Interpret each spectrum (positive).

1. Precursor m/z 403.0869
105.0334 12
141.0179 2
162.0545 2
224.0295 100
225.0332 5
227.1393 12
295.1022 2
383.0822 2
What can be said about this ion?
Not annotated. Retention time: 1.4 min.

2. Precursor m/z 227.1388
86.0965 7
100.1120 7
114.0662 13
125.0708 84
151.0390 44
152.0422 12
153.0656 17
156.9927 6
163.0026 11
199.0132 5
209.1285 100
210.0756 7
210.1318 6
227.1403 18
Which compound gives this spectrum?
Ion C11H19N2O3+, likely [M+H]+ of C11H18N2O3; structure open. Retention time: 1.1 min.
Structure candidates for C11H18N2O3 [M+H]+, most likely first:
- cyclo(2-Hydroxy-Pro-Leu), CC(C)CC1NC(=O)C2(O)CCCN2C1=O: 7%
- Cyclo-(L-Pro-4-OH-Leu), CC(C)(O)CC1NC(=O)C2CCCN2C1=O: 6%
- something else: 87%
Peak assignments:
- 227.1403: C11H19N2O3+ precursor
- 209.1285: C11H17N2O2+ (loss of H2O)
- 153.0656: C7H9N2O2+ (loss of C4H10O)
- 125.0708: C6H9N2O+ (loss of C5H10O2)
- 100.1120: C6H14N+ (loss of C5H5NO3)
- 86.0965: C5H12N+ (loss of C6H7NO3)

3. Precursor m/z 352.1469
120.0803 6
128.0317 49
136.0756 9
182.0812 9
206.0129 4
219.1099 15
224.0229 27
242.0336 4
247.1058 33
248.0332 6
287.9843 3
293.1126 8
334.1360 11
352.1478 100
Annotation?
Ion C14H23N3NaO6+, likely [M+Na]+ of C14H23N3O6; structure open. Retention time: 1.1 min.
Peak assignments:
- 352.1478: C14H23N3NaO6+ precursor
- 334.1360: C14H21N3NaO5+ (loss of H2O)
- 293.1126: C14H17N2O5+ (loss of H6NNaO)
- 247.1058: C11H16N2NaO3+ (loss of C3H7NO3)
- 219.1099: C10H16N2NaO2+ (loss of C4H7NO4)
- 182.0812: C9H12NO3+ (loss of C5H11N2NaO3)
- 136.0756: C8H10NO+
- 128.0317: C3H7NNaO3+
- 120.0803: C8H10N+

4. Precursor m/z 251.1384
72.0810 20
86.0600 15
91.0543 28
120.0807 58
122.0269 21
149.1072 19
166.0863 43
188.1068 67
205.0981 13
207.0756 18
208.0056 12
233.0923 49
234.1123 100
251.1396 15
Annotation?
Ion C13H19N2O3+, likely [M+H]+ of C13H18N2O3; structure open. Retention time: 1.3 min.
Structure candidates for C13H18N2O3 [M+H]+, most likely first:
- 2-(4-aminobutanoylamino)-3-phenylpropanoic acid, NCCCC(=O)NC(Cc1ccccc1)C(=O)O (in silico): 19%
- something else: 81%
Peak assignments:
- 251.1396: C13H19N2O3+ precursor
- 234.1123: C13H16NO3+ (loss of NH3)
- 207.0756: C10H11N2O3+ (loss of C3H8)
- 188.1068: C12H14NO+ (loss of CH5NO2)
- 166.0863: C9H12NO2+ (loss of C4H7NO)
- 149.1072: C9H13N2+ (loss of C4H6O3)
- 120.0807: C8H10N+ (loss of C5H9NO3)
- 91.0543: C7H7+ (loss of C6H12N2O3)
- 86.0600: C4H8NO+ (loss of C9H11NO2)
- 72.0810: C4H10N+ (loss of C9H9NO3)

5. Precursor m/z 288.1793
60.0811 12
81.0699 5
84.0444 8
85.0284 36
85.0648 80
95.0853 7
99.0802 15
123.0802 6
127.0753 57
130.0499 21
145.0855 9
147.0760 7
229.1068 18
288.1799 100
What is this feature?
[M+H]+ of CAR 7:1;O, C14H25NO5 (rule-based lipid annotation). Retention time: 1.1 min.
Peak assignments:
- 288.1799: C14H26NO5+ precursor
- 229.1068: C11H17O5+ (loss of C3H9N)
- 145.0855: C7H13O3+ (loss of C7H13NO2)
- 130.0499: C5H8NO3+ (loss of C9H18O2)
- 127.0753: C7H11O2+ (loss of C7H15NO3)
- 123.0802: C8H11O+ (loss of C6H15NO4)
- 99.0802: C6H11O+ (loss of C8H15NO4)
- 95.0853: C7H11+ (loss of C7H15NO5)
- 85.0648: C5H9O+
- 85.0284: C4H5O2+
- 84.0444: C4H6NO+
- 81.0699: C6H9+
- 60.0811: C3H10N+

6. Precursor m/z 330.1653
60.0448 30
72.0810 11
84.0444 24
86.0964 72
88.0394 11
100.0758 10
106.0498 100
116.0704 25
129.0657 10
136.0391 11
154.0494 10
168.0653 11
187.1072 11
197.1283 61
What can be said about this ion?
The ion is C14H24N3O6+. Retention time: 1.0 min.
Peak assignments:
- 197.1283: C10H17N2O2+ (loss of C4H7NO4)
- 187.1072: C8H15N2O3+ (loss of C6H9NO3)
- 168.0653: C8H10NO3+ (loss of C6H14N2O3)
- 154.0494: C7H8NO3+ (loss of C7H16N2O3)
- 136.0391: C7H6NO2+ (loss of C7H18N2O4)
- 129.0657: C5H9N2O2+
- 116.0704: C5H10NO2+
- 106.0498: C3H8NO3+
- 100.0758: C5H10NO+
- 88.0394: C3H6NO2+
- 86.0964: C5H12N+
- 84.0444: C4H6NO+
- 72.0810: C4H10N+
- 60.0448: C2H6NO+

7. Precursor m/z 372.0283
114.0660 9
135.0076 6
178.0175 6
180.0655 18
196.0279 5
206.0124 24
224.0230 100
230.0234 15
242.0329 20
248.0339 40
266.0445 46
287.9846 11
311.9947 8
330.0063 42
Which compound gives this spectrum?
No confident match or formula. Retention time: 1.1 min.

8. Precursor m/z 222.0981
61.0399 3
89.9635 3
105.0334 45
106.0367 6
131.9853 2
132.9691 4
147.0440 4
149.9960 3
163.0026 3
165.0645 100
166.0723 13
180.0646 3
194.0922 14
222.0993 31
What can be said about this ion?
The ion is C9H12N5O2+. Class: Pteridines and derivatives. Retention time: 1.3 min.
Peak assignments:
- 222.0993: C9H12N5O2+ precursor
- 166.0723: C6H8N5O+ (loss of C3H4O)
- 165.0645: C6H7N5O+•

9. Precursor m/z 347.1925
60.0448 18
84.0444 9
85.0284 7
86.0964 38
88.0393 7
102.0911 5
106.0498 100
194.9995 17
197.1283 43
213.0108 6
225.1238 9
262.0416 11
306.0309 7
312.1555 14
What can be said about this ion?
Ion C14H27N4O6+, likely [M+NH4]+ of C14H23N3O6; structure open. Retention time: 1.1 min.
Structure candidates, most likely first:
- Gln-Ile-Ser, CCC(C)C(NC(=O)C(N)CCC(N)=O)C(=O)NC(CO)C(=O)O as [M+H]+: 5%
- Gln-Leu-Ser, CC(C)CC(NC(=O)C(N)CCC(N)=O)C(=O)NC(CO)C(=O)O as [M+H]+: 5%
- CC(C)CC(NC(=O)C1CCC(=O)N1)C(=O)NC(CO)C(=O)O as [M+NH4]+ (in silico): 4%
- something else: 86%
Peak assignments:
- 312.1555: C14H22N3O5+ (loss of H2O + NH3)
- 225.1238: C11H17N2O3+ (loss of C3H10N2O3)
- 197.1283: C10H17N2O2+ (loss of C4H10N2O4)
- 106.0498: C3H8NO3+
- 102.0911: C5H12NO+
- 88.0393: C3H6NO2+
- 86.0964: C5H12N+
- 85.0284: C4H5O2+
- 84.0444: C4H6NO+
- 60.0448: C2H6NO+

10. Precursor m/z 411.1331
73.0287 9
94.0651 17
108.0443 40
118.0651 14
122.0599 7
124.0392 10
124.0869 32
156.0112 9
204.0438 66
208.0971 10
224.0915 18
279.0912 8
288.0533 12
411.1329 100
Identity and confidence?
Ion C17H23N4O6S+, likely [M+H]+ of C17H22N4O6S; structure open. Retention time: 1.4 min.
Structure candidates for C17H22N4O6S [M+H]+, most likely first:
- Cc1cc(C)nc(NS(=O)(=O)c2ccc(NC3OCC(O)C(O)C3O)cc2)n1 (in silico): 22%
- something else: 78%
Peak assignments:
- 411.1329: C17H23N4O6S+ precursor
- 288.0533: C11H14NO6S+ (loss of C6H9N3)
- 279.0912: C12H15N4O2S+ (loss of C5H8O4)
- 224.0915: C11H14NO4+ (loss of C6H9N3O2S)
- 208.0971: C11H14NO3+
- 156.0112: C6H6NO2S+
- 124.0869: C6H10N3+
- 124.0392: C6H6NO2+
- 122.0599: C7H8NO+
- 118.0651: C8H8N+
- 108.0443: C6H6NO+
- 94.0651: C6H8N+
- 73.0287: C3H5O2+

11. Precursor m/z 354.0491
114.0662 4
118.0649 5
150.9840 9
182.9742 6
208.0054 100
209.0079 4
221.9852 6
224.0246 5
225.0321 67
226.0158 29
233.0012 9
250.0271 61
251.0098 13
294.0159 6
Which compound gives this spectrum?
No confident match or formula. Retention time: 1.3 min.

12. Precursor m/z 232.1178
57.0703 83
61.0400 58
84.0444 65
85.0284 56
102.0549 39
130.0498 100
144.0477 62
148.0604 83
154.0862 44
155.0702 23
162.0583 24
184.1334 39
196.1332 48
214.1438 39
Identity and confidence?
Ion C10H18NO5+, likely [M+H]+ of C10H17NO5; structure open. Retention time: 1.2 min.
Structure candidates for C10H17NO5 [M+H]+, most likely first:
- CC(C)CC(=O)NC(CCC(=O)O)C(=O)O: 19%
- 2-(2-methylbutanoylamino)pentanedioic acid, CCC(C)C(=O)NC(CCC(=O)O)C(=O)O: 10%
- something else: 71%
Peak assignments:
- 155.0702: C8H11O3+ (loss of C2H7NO2)
- 154.0862: C8H12NO2+ (loss of C2H6O3)
- 148.0604: C5H10NO4+ (loss of C5H8O)
- 130.0498: C5H8NO3+ (loss of C5H10O2)
- 102.0549: C4H8NO2+ (loss of C6H10O3)
- 85.0284: C4H5O2+ (loss of C6H13NO3)
- 84.0444: C4H6NO+ (loss of C6H12O4)
- 57.0703: C4H9+ (loss of C6H9NO5)

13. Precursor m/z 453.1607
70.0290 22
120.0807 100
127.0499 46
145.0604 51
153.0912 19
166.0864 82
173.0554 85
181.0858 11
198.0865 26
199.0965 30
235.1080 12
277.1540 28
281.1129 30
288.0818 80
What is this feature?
Ion C19H25N4O9+, likely [M+H]+ of C19H24N4O9; structure open. Retention time: 1.1 min.
Structure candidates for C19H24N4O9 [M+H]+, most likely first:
- NCC(=O)NC(CC(=O)O)C(=O)NC(CC(=O)O)C(=O)NC(Cc1ccccc1)C(=O)O (in silico): 7%
- NC(CC(=O)O)C(=O)NCC(=O)NC(CC(=O)O)C(=O)NC(Cc1ccccc1)C(=O)O (in silico): 4%
- something else: 89%
Peak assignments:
- 288.0818: C10H14N3O7+ (loss of C9H11NO2)
- 281.1129: C13H17N2O5+ (loss of C6H8N2O4)
- 277.1540: C15H21N2O3+ (loss of C4H4N2O6)
- 235.1080: C12H15N2O3+
- 199.0965: C10H15O4+
- 198.0865: C8H12N3O3+
- 181.0858: C10H13O3+
- 173.0554: C6H9N2O4+
- 166.0864: C9H12NO2+
- 153.0912: C9H13O2+
- 145.0604: C5H9N2O3+
- 127.0499: C5H7N2O2+
- 120.0807: C8H10N+
- 70.0290: C3H4NO+

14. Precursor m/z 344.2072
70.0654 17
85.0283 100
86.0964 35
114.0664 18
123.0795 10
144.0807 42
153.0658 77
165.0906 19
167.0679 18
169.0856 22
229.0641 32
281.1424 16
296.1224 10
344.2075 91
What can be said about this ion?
acylcarnitine; CAR 10:2;O2; C17H29NO6; [M+H]+. Only the carbons, unsaturation and extra oxygens of the chain are known. Retention time: 1.3 min.
Peak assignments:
- 344.2075: C17H30NO6+ precursor
- 169.0856: C9H13O3+ (loss of C8H17NO3)
- 165.0906: C10H13O2+ (loss of C7H17NO4)
- 144.0807: C10H10N+
- 123.0795: C8H11O+
- 86.0964: C5H12N+
- 85.0283: C4H5O2+
- 70.0654: C4H8N+

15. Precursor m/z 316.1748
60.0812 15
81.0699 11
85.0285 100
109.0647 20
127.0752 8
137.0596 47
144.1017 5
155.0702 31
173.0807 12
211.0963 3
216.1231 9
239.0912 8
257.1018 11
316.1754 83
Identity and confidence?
Fragments are those of a acylcarnitine. Mass fits CAR 8:2;O2, C15H25NO6, as [M+H]+. Only the carbons, unsaturation and extra oxygens of the chain are known. Retention time: 1.4 min.
Peak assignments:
- 316.1754: C15H26NO6+ precursor
- 257.1018: C12H17O6+ (loss of C3H9N)
- 239.0912: C12H15O5+ (loss of C3H11NO)
- 216.1231: C10H18NO4+ (loss of C5H8O2)
- 173.0807: C8H13O4+ (loss of C7H13NO2)
- 155.0702: C8H11O3+ (loss of C7H15NO3)
- 144.1017: C7H14NO2+ (loss of C8H12O4)
- 137.0596: C8H9O2+ (loss of C7H17NO4)
- 127.0752: C7H11O2+ (loss of C8H15NO4)
- 109.0647: C7H9O+
- 85.0285: C4H5O2+
- 81.0699: C6H9+
- 60.0812: C3H10N+

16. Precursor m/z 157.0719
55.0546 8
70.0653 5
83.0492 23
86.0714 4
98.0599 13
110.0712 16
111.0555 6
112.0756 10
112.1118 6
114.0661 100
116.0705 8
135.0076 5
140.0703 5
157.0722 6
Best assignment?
The ion is C5H9N4O2+. Retention time: 1.1 min.
Peak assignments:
- 157.0722: C5H9N4O2+ precursor
- 114.0661: C4H8N3O+ (loss of HNCO)
- 86.0714: C3H8N3+ (loss of C2HNO2)
- 70.0653: C4H8N+ (loss of CHN3O2)

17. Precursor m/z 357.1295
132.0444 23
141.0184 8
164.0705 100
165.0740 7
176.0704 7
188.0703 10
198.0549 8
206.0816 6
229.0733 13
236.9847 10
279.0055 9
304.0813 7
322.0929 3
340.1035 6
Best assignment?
Ion C15H21N2O8+, likely [M+NH4]+ of C15H17NO8; structure open. Retention time: 1.2 min.
Structure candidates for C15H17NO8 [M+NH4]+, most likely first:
- 6-Hydroxy-5-methoxyindole glucuronide, COc1cc2cc[nH]c2cc1OC1OC(C(=O)O)C(O)C(O)C1O: 10%
- 5-Hydroxy-6-methoxyindole glucuronide, COc1cc2[nH]ccc2cc1OC1OC(C(=O)O)C(O)C(O)C1O: 4%
- something else: 86%
Peak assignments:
- 340.1035: C15H18NO8+ (loss of NH3)
- 304.0813: C15H14NO6+ (loss of 2 H2O + NH3)
- 229.0733: C13H11NO3+•
- 206.0816: C11H12NO3+ (loss of C4H9NO5)
- 198.0549: C12H8NO2+ (loss of C3H13NO6)
- 188.0703: C11H10NO2+ (loss of C4H11NO6)
- 176.0704: C10H10NO2+ (loss of C5H11NO6)
- 164.0705: C9H10NO2+ (loss of C6H11NO6)
- 141.0184: C6H5O4+
- 132.0444: C8H6NO+

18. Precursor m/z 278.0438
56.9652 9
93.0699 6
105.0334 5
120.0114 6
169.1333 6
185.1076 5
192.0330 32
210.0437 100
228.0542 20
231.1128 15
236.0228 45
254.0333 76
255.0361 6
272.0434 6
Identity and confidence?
Not annotated. Retention time: 1.3 min.

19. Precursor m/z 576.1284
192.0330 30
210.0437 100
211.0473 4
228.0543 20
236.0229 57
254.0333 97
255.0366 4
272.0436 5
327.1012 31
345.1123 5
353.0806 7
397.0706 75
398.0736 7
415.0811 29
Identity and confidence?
Unassigned. Retention time: 1.3 min.

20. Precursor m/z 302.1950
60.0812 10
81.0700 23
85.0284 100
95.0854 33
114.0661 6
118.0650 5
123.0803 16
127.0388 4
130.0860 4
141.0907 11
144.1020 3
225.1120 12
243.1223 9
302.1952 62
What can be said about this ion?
acylcarnitine; CAR 8:1;O; C15H27NO5; [M+H]+. Retention time: 1.3 min.
Peak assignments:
- 302.1952: C15H28NO5+ precursor
- 243.1223: C12H19O5+ (loss of C3H9N)
- 225.1120: C12H17O4+ (loss of C3H11NO)
- 141.0907: C8H13O2+ (loss of C7H15NO3)
- 127.0388: C6H7O3+ (loss of C9H21NO2)
- 123.0803: C8H11O+ (loss of C7H17NO4)
- 118.0650: C8H8N+ (loss of C7H20O5)
- 95.0854: C7H11+
- 85.0284: C4H5O2+
- 81.0700: C6H9+
- 60.0812: C3H10N+

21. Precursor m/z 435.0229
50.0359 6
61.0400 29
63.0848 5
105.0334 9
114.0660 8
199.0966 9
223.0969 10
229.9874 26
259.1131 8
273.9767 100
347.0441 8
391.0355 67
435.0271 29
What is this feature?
No confident match or formula. Retention time: 1.4 min.

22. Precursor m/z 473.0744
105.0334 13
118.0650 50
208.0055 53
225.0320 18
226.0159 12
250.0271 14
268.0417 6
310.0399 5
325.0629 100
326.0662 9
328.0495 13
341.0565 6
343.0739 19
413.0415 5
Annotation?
No confident match or formula. Retention time: 1.3 min.

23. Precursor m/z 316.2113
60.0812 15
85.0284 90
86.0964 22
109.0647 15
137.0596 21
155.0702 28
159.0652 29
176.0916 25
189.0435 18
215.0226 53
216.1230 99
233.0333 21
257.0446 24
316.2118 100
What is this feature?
CAR 9:1;O, C16H29NO5, [M+H]+; acylcarnitine by its class-specific fragments. Retention time: 1.2 min.
Peak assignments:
- 316.2118: C16H30NO5+ precursor
- 216.1230: C10H18NO4+ (loss of C6H12O)
- 176.0916: C7H14NO4+ (loss of C9H16O)
- 159.0652: C7H11O4+ (loss of C9H19NO)
- 155.0702: C8H11O3+ (loss of C8H19NO2)
- 137.0596: C8H9O2+ (loss of C8H21NO3)
- 109.0647: C7H9O+
- 86.0964: C5H12N+
- 85.0284: C4H5O2+
- 60.0812: C3H10N+

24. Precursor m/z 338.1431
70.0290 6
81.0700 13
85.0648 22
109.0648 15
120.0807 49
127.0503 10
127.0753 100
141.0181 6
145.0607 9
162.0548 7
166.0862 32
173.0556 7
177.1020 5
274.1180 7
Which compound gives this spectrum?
The ion is C13H24NO9+. Retention time: 1.0 min.
Peak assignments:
- 166.0862: C9H12NO2+ (loss of C4H12O7)
- 162.0548: C9H8NO2+ (loss of C4H16O7)
- 141.0181: C6H5O4+ (loss of C7H19NO5)
- 127.0753: C7H11O2+
- 109.0648: C7H9O+
- 85.0648: C5H9O+
- 81.0700: C6H9+

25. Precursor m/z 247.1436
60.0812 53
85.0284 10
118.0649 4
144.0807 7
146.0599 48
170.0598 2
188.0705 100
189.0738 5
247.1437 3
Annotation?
Hypaphorine, C14H18N2O2, [M+H]+, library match (level 2). SMILES C[N+](C)(C)C(Cc1c[nH]c2ccccc12)C(=O)[O-] Regioisomers cannot be ruled out by MS2. Retention time: 1.2 min.
Peak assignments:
- 247.1437: C14H19N2O2+ precursor
- 188.0705: C11H10NO2+ (loss of C3H9N)
- 170.0598: C11H8NO+ (loss of C3H11NO)
- 146.0599: C9H8NO+ (loss of C5H11NO)
- 144.0807: C10H10N+ (loss of C4H9NO2)
- 118.0649: C8H8N+ from *c1c[nH]c2ccccc12
- 60.0812: C3H10N+ protonated trimethylamine

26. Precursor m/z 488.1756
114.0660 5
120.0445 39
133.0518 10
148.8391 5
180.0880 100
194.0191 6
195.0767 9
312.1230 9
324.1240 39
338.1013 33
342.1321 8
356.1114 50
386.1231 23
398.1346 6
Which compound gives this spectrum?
Unassigned. Retention time: 1.1 min.

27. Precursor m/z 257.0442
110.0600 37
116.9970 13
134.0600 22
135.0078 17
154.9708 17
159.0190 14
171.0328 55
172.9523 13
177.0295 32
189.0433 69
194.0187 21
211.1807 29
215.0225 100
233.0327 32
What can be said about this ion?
Not annotated. Retention time: 1.2 min.

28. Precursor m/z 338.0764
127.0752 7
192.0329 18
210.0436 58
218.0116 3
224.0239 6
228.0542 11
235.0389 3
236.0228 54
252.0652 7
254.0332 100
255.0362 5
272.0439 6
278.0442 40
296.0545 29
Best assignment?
Not annotated. Retention time: 1.3 min.

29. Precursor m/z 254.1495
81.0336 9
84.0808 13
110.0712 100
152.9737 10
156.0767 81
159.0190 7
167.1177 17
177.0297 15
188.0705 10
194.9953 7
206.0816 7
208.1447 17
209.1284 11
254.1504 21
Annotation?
Level 3: C12H19N3O3 | [M+H]+ | CCCCCC(=O)NC(Cc1c[nH]cn1)C(=O)O or isomer. Retention time: 1.1 min.
Peak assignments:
- 254.1504: C12H20N3O3+ precursor
- 209.1284: C11H17N2O2+ (loss of CH3NO)
- 208.1447: C11H18N3O+ (loss of CH2O2)
- 167.1177: C9H15N2O+ (loss of C3H5NO2)
- 156.0767: C6H10N3O2+ (loss of C6H10O)
- 110.0712: C5H8N3+ (loss of C7H12O3)
- 84.0808: C5H10N+ (loss of C7H10N2O3)

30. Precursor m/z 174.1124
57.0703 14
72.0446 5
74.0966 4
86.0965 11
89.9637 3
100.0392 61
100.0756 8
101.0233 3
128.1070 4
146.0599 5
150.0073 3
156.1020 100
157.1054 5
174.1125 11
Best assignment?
Ion C8H16NO3+, likely [M+H]+ of C8H15NO3; structure open. Retention time: 1.4 min.
Structure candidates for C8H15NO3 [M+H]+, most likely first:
- 4-(butylamino)-4-oxobutanoic acid, CCCCNC(=O)CCC(=O)O: 10%
- something else: 90%
Peak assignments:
- 174.1125: C8H16NO3+ precursor
- 156.1020: C8H14NO2+ (loss of H2O)
- 128.1070: C7H14NO+ (loss of CH2O2)
- 100.0756: C5H10NO+ (loss of C3H6O2)
- 100.0392: C4H6NO2+ (loss of C4H10O)
- 86.0965: C5H12N+ (loss of C3H4O3)
- 72.0446: C3H6NO+ (loss of C5H10O2)
- 57.0703: C4H9+ (loss of C4H7NO3)

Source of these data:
Organism or sample type: Homo sapiens
Mass spectrometer: Q Exactive
Study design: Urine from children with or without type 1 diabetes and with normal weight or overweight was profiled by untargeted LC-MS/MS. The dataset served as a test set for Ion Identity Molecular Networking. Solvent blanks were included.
Clinical group: no diabetes, overweight
Method: C18 RP-UHPLC, positive mode, Q Exactive
Material: urine
Dataset: IIN - Seed Urine Data
